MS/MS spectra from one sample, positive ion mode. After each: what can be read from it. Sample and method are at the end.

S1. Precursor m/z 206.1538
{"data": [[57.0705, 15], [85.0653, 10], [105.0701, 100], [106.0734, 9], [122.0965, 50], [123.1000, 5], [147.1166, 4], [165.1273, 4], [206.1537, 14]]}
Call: Likely formula C13H19NO ([M+H]+, ion C13H20NO+). Class: Fatty Acyls. (p = 0.97). Elutes at 5.4 min.
Ranked candidates for C13H19NO [M+H]+: 19% N-(2-phenylethyl)pentanamide, CCCCC(=O)NCCc1ccccc1; 19% 3-methyl-n-(2-phenylethyl)butanamide, CC(C)CC(=O)NCCc1ccccc1; 3% 2-Methylbutyric acid 2-phenylethylamide, CCC(C)C(=O)NCCc1ccccc1; 59% not listed
Peaks: 57.0705 C4H9+; 85.0653 C5H9O+; 105.0701 C8H9+; 122.0965 C8H12N+ loss of C5H8O; 206.1537 precursor

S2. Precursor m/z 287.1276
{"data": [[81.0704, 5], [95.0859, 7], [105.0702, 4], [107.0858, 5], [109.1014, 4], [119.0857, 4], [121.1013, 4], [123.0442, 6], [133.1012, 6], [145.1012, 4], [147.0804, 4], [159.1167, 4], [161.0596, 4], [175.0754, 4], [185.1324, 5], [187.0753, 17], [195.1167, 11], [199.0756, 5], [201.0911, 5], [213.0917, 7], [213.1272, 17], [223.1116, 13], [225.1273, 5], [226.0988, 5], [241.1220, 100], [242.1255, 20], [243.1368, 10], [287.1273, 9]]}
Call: Likely formula C17H18O4 ([M+H]+, ion C17H19O4+). (p = 0.83). Elutes at 5.4 min.
Peaks: 81.0704 C6H9+; 95.0859 C7H11+; 107.0858 C8H11+; 109.1014 C8H13+; 123.0442 C7H7O2+; 161.0596 C10H9O2+; 175.0754 C11H11O2+; 185.1324 C14H17+; 187.0753 C12H11O2+; 195.1167 C15H15+ loss of C2H4O4; 199.0756 C13H11O2+ loss of C4H8O2; 201.0911 C13H13O2+ loss of C4H6O2; 213.0917 C14H13O2+ loss of C3H6O2; 213.1272 C15H17O+ loss of C2H2O3; 223.1116 C16H15O+ loss of CH2O2 + H2O; 225.1273 C16H17O+ loss of CH2O3; 241.1220 C16H17O2+ loss of CH2O2; 287.1273 precursor

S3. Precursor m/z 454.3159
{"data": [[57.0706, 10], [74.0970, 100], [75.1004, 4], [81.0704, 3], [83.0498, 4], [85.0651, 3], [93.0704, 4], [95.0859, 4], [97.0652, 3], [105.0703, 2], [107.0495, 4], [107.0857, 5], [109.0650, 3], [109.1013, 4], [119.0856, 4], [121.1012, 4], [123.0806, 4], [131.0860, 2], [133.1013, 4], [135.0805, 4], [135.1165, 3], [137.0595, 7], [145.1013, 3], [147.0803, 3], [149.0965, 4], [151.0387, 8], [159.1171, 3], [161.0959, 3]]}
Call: The ion is C25H44NO6+. (p = 0.97). Elutes at 5.4 min.
Peaks: 57.0706 C4H9+; 95.0859 C7H11+; 107.0495 C7H7O+; 107.0857 C8H11+; 119.0856 C9H11+; 137.0595 C8H9O2+; 151.0387 C8H7O3+

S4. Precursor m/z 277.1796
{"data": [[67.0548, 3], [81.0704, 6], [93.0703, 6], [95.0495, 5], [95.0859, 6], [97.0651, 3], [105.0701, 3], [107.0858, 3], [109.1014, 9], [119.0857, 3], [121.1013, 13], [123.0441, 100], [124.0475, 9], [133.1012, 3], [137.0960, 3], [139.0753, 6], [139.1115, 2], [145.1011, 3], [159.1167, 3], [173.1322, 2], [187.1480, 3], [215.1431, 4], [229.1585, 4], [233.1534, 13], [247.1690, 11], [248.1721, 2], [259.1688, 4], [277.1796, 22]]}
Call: The ion is C17H25O3+. (p = 1.00). Elutes at 5.4 min.
Peaks: 81.0704 C6H9+; 93.0703 C7H9+; 95.0495 C6H7O+; 95.0859 C7H11+; 109.1014 C8H13+; 123.0441 C7H7O2+; 139.0753 C8H11O2+; 233.1534 C15H21O2+ loss of C2H4O; 247.1690 C16H23O2+ loss of CH2O; 259.1688 C17H23O2+ loss of H2O; 277.1796 precursor

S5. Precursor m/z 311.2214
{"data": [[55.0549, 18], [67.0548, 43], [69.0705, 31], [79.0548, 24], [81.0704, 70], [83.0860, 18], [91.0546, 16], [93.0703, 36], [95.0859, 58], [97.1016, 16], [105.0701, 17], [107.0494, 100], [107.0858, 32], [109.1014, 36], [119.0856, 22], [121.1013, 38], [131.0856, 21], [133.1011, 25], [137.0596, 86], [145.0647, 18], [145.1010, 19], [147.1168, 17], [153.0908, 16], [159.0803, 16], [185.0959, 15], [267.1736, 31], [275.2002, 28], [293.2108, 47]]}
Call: The ion is C18H31O4+. (p = 1.00). Elutes at 5.4 min.
Peaks: 55.0549 C4H7+; 67.0548 C5H7+; 69.0705 C5H9+; 79.0548 C6H7+; 81.0704 C6H9+; 83.0860 C6H11+; 91.0546 C7H7+; 93.0703 C7H9+; 95.0859 C7H11+; 97.1016 C7H13+; 105.0701 C8H9+; 107.0494 C7H7O+; 107.0858 C8H11+; 109.1014 C8H13+; 119.0856 C9H11+; 137.0596 C8H9O2+; 145.0647 C10H9O+; 153.0908 C9H13O2+; 159.0803 C11H11O+; 275.2002 C18H27O2+ loss of 2 H2O; 293.2108 C18H29O3+ loss of H2O

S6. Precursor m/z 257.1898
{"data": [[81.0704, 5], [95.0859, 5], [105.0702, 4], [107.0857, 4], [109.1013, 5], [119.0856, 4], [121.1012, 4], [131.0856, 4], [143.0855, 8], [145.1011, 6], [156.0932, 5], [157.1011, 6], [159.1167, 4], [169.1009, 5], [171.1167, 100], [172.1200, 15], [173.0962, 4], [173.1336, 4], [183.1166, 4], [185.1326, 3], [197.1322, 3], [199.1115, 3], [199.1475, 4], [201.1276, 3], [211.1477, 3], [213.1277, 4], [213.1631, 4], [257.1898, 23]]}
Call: The ion is C18H25O+. (p = 0.99). Elutes at 5.4 min.
Peaks: 81.0704 C6H9+; 95.0859 C7H11+; 109.1013 C8H13+; 143.0855 C11H11+; 169.1009 C13H13+ loss of C5H12O; 213.1277 C15H17O+ loss of C3H8; 213.1631 C16H21+ loss of C2H4O; 257.1898 precursor

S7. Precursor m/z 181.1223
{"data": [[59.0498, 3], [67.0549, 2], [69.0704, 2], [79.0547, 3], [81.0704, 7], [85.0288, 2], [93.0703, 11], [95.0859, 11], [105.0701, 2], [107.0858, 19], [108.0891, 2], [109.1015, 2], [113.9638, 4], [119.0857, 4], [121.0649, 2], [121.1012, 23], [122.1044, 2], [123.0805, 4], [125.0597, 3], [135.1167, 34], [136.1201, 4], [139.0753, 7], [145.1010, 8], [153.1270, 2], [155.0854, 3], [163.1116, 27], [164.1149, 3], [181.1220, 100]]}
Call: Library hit: Dihydroactinidiolide; C11H16O2; [M+H]+; CC1(C)CCCC2(C)OC(=O)C=C12. (Benzofurans). Elutes at 5.4 min.
Peaks: 59.0498 C3H7O+; 67.0549 C5H7+; 69.0704 C5H9+; 79.0547 C6H7+; 81.0704 C6H9+; 93.0703 C7H9+ loss of C4H8O2; 95.0859 C7H11+ loss of C4H6O2; 105.0701 C8H9+ loss of C3H8O2; 107.0858 C8H11+ loss of C3H6O2; 109.1015 C8H13+ loss of C3H4O2; 119.0857 C9H11+ loss of C2H6O2; 121.0649 C8H9O+ loss of C3H8O; 123.0805 C8H11O+ loss of C3H6O; 125.0597 C7H9O2+ loss of C4H8; 139.0753 C8H11O2+ loss of C3H6; 153.1270 C10H17O+ loss of CO; 163.1116 C11H15O+ loss of H2O; 181.1220 precursor

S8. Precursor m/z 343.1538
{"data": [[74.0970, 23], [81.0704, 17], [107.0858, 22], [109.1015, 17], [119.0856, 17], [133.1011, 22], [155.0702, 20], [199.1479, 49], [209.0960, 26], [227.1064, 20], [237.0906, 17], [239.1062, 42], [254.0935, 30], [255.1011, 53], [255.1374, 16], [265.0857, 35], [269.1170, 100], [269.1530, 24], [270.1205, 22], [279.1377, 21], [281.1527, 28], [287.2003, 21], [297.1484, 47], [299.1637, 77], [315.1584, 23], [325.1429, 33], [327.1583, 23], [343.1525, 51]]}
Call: The ion is C20H23O5+. (p = 0.99). Elutes at 5.4 min.
Peaks: 81.0704 C6H9+; 107.0858 C8H11+; 109.1015 C8H13+; 119.0856 C9H11+; 155.0702 C8H11O3+; 199.1479 C15H19+; 209.0960 C15H13O+; 227.1064 C15H15O2+; 237.0906 C16H13O2+; 239.1062 C16H15O2+; 254.0935 C16H14O3+•; 255.1011 C16H15O3+ loss of C4H8O2; 255.1374 C17H19O2+ loss of C3H4O3; 265.0857 C17H13O3+ loss of C3H10O2; 269.1170 C17H17O3+ loss of C3H6O2; 269.1530 C18H21O2+ loss of C2H2O3; 279.1377 C19H19O2+ loss of CH2O2 + H2O; 297.1484 C19H21O3+ loss of CH2O2; 299.1637 C19H23O3+ loss of CO2; 325.1429 C20H21O4+ loss of H2O; 343.1525 precursor

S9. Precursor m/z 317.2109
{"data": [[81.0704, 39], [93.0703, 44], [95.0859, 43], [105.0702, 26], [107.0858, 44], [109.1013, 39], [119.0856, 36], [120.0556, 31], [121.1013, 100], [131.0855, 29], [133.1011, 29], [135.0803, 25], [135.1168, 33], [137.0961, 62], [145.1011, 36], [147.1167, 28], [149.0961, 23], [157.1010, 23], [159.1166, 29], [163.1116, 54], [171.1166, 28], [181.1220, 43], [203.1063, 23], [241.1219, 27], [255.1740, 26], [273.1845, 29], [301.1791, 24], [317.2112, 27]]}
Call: The ion is C20H29O3+. (p = 1.00). Elutes at 5.4 min.
Peaks: 81.0704 C6H9+; 93.0703 C7H9+; 95.0859 C7H11+; 105.0702 C8H9+; 107.0858 C8H11+; 109.1013 C8H13+; 119.0856 C9H11+; 135.0803 C9H11O+; 137.0961 C9H13O+; 163.1116 C11H15O+; 181.1220 C11H17O2+; 203.1063 C13H15O2+; 255.1740 C18H23O+ loss of C2H6O2; 273.1845 C18H25O2+ loss of C2H4O; 301.1791 C19H25O3+ loss of CH4; 317.2112 precursor

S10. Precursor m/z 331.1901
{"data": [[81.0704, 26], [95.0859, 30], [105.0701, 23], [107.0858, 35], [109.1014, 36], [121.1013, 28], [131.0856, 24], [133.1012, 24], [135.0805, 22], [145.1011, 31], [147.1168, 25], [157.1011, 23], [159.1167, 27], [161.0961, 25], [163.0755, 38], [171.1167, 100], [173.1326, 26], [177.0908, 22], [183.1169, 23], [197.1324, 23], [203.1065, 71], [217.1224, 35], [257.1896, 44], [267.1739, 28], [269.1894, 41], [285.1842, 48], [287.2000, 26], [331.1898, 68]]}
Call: The ion is C20H27O4+. (p = 1.00). Elutes at 5.4 min.
Peaks: 81.0704 C6H9+; 95.0859 C7H11+; 105.0701 C8H9+; 107.0858 C8H11+; 109.1014 C8H13+; 135.0805 C9H11O+; 161.0961 C11H13O+; 163.0755 C10H11O2+; 177.0908 C11H13O2+; 183.1169 C14H15+; 197.1324 C15H17+; 203.1065 C13H15O2+; 217.1224 C14H17O2+; 257.1896 C18H25O+ loss of C2H2O3; 267.1739 C19H23O+ loss of CH2O2 + H2O; 269.1894 C19H25O+ loss of CH2O3; 285.1842 C19H25O2+ loss of CH2O2; 287.2000 C19H27O2+ loss of CO2; 331.1898 precursor

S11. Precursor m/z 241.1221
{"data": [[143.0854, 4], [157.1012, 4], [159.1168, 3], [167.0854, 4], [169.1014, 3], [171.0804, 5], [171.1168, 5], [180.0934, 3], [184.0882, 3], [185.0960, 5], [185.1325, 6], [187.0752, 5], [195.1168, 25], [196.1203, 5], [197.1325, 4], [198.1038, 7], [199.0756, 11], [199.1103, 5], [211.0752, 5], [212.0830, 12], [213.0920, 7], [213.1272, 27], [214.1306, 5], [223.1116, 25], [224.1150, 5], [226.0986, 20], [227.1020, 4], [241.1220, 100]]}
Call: The ion is C16H17O2+. (p = 1.00). Elutes at 5.4 min.
Peaks: 143.0854 C11H11+ loss of C5H6O2; 167.0854 C13H11+ loss of C3H6O2; 169.1014 C13H13+ loss of C3H4O2; 171.0804 C12H11O+ loss of C4H6O; 180.0934 C14H12+•; 184.0882 C13H12O+•; 185.0960 C13H13O+ loss of C3H4O; 185.1325 C14H17+ loss of C2O2; 187.0752 C12H11O2+ loss of C4H6; 195.1168 C15H15+ loss of CH2O2; 197.1325 C15H17+ loss of CO2; 198.1038 C14H14O+•; 199.0756 C13H11O2+ loss of C3H6; 211.0752 C14H11O2+ loss of C2H6; 212.0830 C14H12O2+•; 213.0920 C14H13O2+ loss of C2H4; 213.1272 C15H17O+ loss of CO; 223.1116 C16H15O+ loss of H2O; 226.0986 C15H14O2+•; 241.1220 precursor

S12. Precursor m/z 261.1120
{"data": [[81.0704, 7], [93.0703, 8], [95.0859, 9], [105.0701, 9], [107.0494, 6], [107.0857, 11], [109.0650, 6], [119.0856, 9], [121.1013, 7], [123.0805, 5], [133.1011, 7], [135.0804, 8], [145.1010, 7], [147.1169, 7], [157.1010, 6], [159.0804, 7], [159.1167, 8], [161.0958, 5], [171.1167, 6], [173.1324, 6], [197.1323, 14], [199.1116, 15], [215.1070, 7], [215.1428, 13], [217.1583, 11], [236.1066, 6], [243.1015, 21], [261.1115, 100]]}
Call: The ion is C15H17O4+. (p = 0.99). Elutes at 5.4 min.
Peaks: 81.0704 C6H9+; 93.0703 C7H9+; 95.0859 C7H11+; 105.0701 C8H9+; 107.0494 C7H7O+; 107.0857 C8H11+; 109.0650 C7H9O+; 119.0856 C9H11+; 123.0805 C8H11O+; 135.0804 C9H11O+; 159.0804 C11H11O+; 161.0958 C11H13O+; 199.1116 C14H15O+ loss of CH2O3; 215.1070 C14H15O2+ loss of CH2O2; 243.1015 C15H15O3+ loss of H2O; 261.1115 precursor

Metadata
Source given for the study: environmental samples
Acquired on: Q Exactive HF
Preparation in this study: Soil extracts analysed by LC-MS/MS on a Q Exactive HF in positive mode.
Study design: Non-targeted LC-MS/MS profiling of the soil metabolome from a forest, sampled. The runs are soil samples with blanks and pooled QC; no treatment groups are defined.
Method: positive mode LC-MS/MS, Q Exactive HF
Material: forest soil
Setting: forest
Title: Tuebingen Forest Soil Meta-Metabolome
